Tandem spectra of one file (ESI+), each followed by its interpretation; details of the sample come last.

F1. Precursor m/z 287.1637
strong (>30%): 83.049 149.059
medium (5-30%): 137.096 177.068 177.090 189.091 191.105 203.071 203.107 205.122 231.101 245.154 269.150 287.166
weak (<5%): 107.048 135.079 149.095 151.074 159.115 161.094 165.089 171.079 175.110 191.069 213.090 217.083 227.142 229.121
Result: Composition C18H23O3+; not identified further. RT 892 s.
Peak formulas, by exact mass: 83.049 C5H7O+; 137.096 C9H13O+; 149.059 C9H9O2+; 177.090 C11H13O2+; 189.091 C12H13O2+ (C6H10O lost); 191.069 C11H11O3+ (C7H12 lost); 203.107 C13H15O2+ (C5H8O lost); 205.122 C13H17O2+ (C5H6O lost); 231.101 C14H15O3+ (C4H8 lost); 245.154 C16H21O2+ (C2H2O lost); 287.166 precursor

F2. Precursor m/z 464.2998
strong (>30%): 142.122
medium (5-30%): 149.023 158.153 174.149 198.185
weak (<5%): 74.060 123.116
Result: Ion formula probably C26H42NO6+. RT 894 s.
Peak formulas, by exact mass: 74.060 C3H8NO+; 142.122 C8H16NO+; 149.023 C8H5O3+; 158.153 C9H20NO+; 174.149 C9H20NO2+; 198.185 C12H24NO+

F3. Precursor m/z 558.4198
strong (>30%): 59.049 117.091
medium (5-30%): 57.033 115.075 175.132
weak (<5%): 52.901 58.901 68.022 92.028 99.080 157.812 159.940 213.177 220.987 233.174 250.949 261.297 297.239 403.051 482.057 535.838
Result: Best structure, with high confidence: PPG (9), CC(O)COC(C)COC(C)COC(C)COC(C)COC(C)COC(C)COC(C)COC(C)CO (C27H56O10, [M+NH4]+). RT 863 s.
Chance of each structure for C27H56O10 [M+NH4]+: PPG (9), CC(O)COC(C)COC(C)COC(C)COC(C)COC(C)COC(C)COC(C)COC(C)CO (0.96); none of these (0.04)
Peak formulas, by exact mass: 57.033 C3H5O+; 59.049 C3H7O+; 115.075 C6H11O2+; 117.091 C6H13O2+; 175.132 C9H19O3+

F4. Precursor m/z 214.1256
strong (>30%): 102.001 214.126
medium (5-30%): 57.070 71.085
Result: Best structure, with high confidence: Octhilinone, CCCCCCCCn1sccc1=O (C11H19NOS, [M+H]+). RT 912 s.
Chance of each structure for C11H19NOS [M+H]+: Octhilinone, CCCCCCCCn1sccc1=O (0.97); none of these (0.03)
Peak formulas, by exact mass: 57.070 C4H9+ (piece *CCCC); 71.085 C5H11+ (piece *CCCCC); 102.001 C3H4NOS+; 214.126 precursor

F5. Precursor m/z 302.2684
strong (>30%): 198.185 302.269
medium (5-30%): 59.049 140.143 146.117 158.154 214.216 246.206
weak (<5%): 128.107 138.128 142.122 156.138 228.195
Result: Composition C17H36NO3+; not identified further. RT 780 s.
Peak formulas, by exact mass: 59.049 C3H7O+; 128.107 C7H14NO+; 140.143 C9H18N+; 146.117 C7H16NO2+; 156.138 C9H18NO+; 158.154 C9H20NO+; 198.185 C12H24NO+; 214.216 C13H28NO+ (C4H8O2 lost); 246.206 C13H28NO3+ (C4H8 lost); 302.269 precursor

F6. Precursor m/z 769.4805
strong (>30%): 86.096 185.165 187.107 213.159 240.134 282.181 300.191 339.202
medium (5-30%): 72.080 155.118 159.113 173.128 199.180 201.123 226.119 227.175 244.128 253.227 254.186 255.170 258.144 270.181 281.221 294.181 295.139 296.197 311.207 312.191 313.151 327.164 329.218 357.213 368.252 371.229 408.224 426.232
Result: Ion C36H65N8O10+, likely [M+H]+ of C36H64N8O10; structure open. RT 800 s.
Peak formulas, by exact mass: 72.080 C4H10N+; 86.096 C5H12N+; 155.118 C8H15N2O+; 159.113 C7H15N2O2+; 173.128 C8H17N2O2+; 185.165 C10H21N2O+; 187.107 C8H15N2O3+; 199.180 C11H23N2O+; 201.123 C9H17N2O3+; 213.159 C11H21N2O2+; 226.119 C10H16N3O3+; 227.175 C12H23N2O2+; 240.134 C11H18N3O3+; 244.128 C10H18N3O4+; 253.227 C15H29N2O+; 254.186 C13H24N3O2+; 255.170 C13H23N2O3+; 270.181 C13H24N3O3+; 281.221 C16H29N2O2+; 282.181 C14H24N3O3+; 294.181 C15H24N3O3+; 295.139 C13H19N4O4+; 296.197 C15H26N3O3+; 311.207 C15H27N4O3+; 312.191 C15H26N3O4+; 313.151 C14H17N8O+; 327.164 C13H27O9+; 339.202 C16H27N4O4+; 368.252 C19H34N3O4+; 371.229 C18H27N8O+; 426.232 C18H36NO10+

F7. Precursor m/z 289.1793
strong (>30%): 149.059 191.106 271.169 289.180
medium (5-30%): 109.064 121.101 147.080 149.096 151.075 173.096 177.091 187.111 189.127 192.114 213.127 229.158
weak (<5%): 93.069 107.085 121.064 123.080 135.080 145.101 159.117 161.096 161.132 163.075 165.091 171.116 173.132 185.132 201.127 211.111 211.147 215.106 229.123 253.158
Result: Composition C18H25O3+; not identified further. RT 877 s.
Peak formulas, by exact mass: 109.064 C7H9O+; 121.101 C9H13+; 147.080 C10H11O+; 149.059 C9H9O2+; 149.096 C10H13O+; 151.075 C9H11O2+; 173.096 C12H13O+; 177.091 C11H13O2+; 187.111 C13H15O+; 189.127 C13H17O+; 191.106 C12H15O2+ (C6H10O lost); 192.114 C12H16O2+•; 213.127 C15H17O+ (C3H8O2 lost); 229.158 C16H21O+ (C2H4O2 lost); 271.169 C18H23O2+ (H2O lost); 289.180 precursor

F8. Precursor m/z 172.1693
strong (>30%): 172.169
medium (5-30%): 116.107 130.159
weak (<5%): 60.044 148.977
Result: Ion C10H22NO+, likely [M+H]+ of C10H21NO; structure open. RT 786 s.
Chance of each structure for C10H21NO [M+H]+: N,N-Dibutylacetamide, CCCCN(CCCC)C(C)=O (0.17); none of these (0.83)
Peak formulas, by exact mass: 60.044 C2H6NO+; 116.107 C6H14NO+ (C4H8 lost); 130.159 C8H20N+ (C2H2O lost); 172.169 precursor

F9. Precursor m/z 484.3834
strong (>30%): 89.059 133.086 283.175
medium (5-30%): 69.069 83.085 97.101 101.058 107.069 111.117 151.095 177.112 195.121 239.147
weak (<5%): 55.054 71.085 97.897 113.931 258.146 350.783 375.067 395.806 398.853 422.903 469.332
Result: Ion C24H54NO8+, likely [M+NH4]+ of C24H50O8; structure open. RT 863 s.
Chance of each structure for C24H50O8 [M+NH4]+: OCCCCCCCCCCCCOCCOCCOCCOCCOCCOCCO (0.26); CCCCCCCCCCC(O)COCCOCCOCCOCCOCCOCCO (0.06); none of these (0.68)
Peak formulas, by exact mass: 69.069 C5H9+; 83.085 C6H11+; 89.059 C4H9O2+; 97.101 C7H13+; 101.058 C5H9O2+; 107.069 C4H11O3+; 111.117 C8H15+; 133.086 C6H13O3+; 151.095 C6H15O4+; 177.112 C8H17O4+; 283.175 C12H27O7+

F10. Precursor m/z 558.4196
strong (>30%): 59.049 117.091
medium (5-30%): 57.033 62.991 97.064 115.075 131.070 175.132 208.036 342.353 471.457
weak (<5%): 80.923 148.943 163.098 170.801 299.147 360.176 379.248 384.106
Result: Best structure, with high confidence: PPG (9), CC(O)COC(C)COC(C)COC(C)COC(C)COC(C)COC(C)COC(C)COC(C)CO (C27H56O10, [M+NH4]+). RT 844 s.
Chance of each structure for C27H56O10 [M+NH4]+: PPG (9), CC(O)COC(C)COC(C)COC(C)COC(C)COC(C)COC(C)COC(C)COC(C)CO (0.94); none of these (0.06)
Peak formulas, by exact mass: 57.033 C3H5O+; 59.049 C3H7O+; 97.064 C6H9O+; 115.075 C6H11O2+; 117.091 C6H13O2+; 131.070 C6H11O3+; 175.132 C9H19O3+; 299.147 C15H23O6+

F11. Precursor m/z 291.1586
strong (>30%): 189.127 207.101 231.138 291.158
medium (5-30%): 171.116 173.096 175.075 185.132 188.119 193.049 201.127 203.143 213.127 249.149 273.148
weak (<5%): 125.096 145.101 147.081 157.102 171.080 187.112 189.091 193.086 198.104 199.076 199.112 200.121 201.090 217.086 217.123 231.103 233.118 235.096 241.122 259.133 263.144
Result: Composition C17H23O4+; not identified further. RT 900 s.
Peak formulas, by exact mass: 125.096 C8H13O+; 171.116 C13H15+; 173.096 C12H13O+; 175.075 C11H11O2+; 185.132 C14H17+; 189.091 C12H13O2+; 189.127 C13H17O+; 193.049 C10H9O4+ (C7H14 lost); 201.127 C14H17O+ (C3H6O3 lost); 203.143 C14H19O+ (C3H4O3 lost); 207.101 C12H15O3+ (C5H8O lost); 213.127 C15H17O+ (C2H6O3 lost); 231.138 C15H19O2+ (C2H4O2 lost); 241.122 C16H17O2+ (CH6O2 lost); 249.149 C15H21O3+ (C2H2O lost); 273.148 C17H21O3+ (H2O lost); 291.158 precursor

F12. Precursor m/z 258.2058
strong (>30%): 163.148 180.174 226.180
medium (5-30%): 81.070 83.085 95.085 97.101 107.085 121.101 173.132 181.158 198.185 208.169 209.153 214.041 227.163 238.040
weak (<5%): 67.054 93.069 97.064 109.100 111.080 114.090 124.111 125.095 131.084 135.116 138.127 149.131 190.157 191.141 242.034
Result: Ion C14H28NO3+, likely [M+H]+ of C14H27NO3; structure open. RT 889 s.
Chance of each structure for C14H27NO3 [M+H]+: COC(=O)CCCCCCCCCCCC(N)=O (in silico) (0.09); 14-amino-14-oxotetradecanoic acid, NC(=O)CCCCCCCCCCCCC(=O)O (in silico) (0.03); none of these (0.88)
Peak formulas, by exact mass: 81.070 C6H9+; 83.085 C6H11+; 95.085 C7H11+; 97.101 C7H13+; 107.085 C8H11+; 121.101 C9H13+; 124.111 C8H14N+; 163.148 C12H19+ (C2H9NO3 lost); 173.132 C13H17+ (CH11NO3 lost); 180.174 C12H22N+ (C2H6O3 lost); 181.158 C12H21O+ (C2H7NO2 lost); 198.185 C12H24NO+ (C2H4O2 lost); 208.169 C13H22NO+ (CH6O2 lost); 209.153 C13H21O2+ (CH7NO lost); 226.180 C13H24NO2+ (CH4O lost); 227.163 C13H23O3+ (CH5N lost)

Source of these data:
Source given for the study: environmental samples
Instrument: Q Exactive
Preparation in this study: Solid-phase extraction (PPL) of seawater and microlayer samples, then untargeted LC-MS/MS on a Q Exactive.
Setting: seaspray mesocosm
Extract: solid-phase extraction (PPL)
Material: sea surface microlayer
Dataset: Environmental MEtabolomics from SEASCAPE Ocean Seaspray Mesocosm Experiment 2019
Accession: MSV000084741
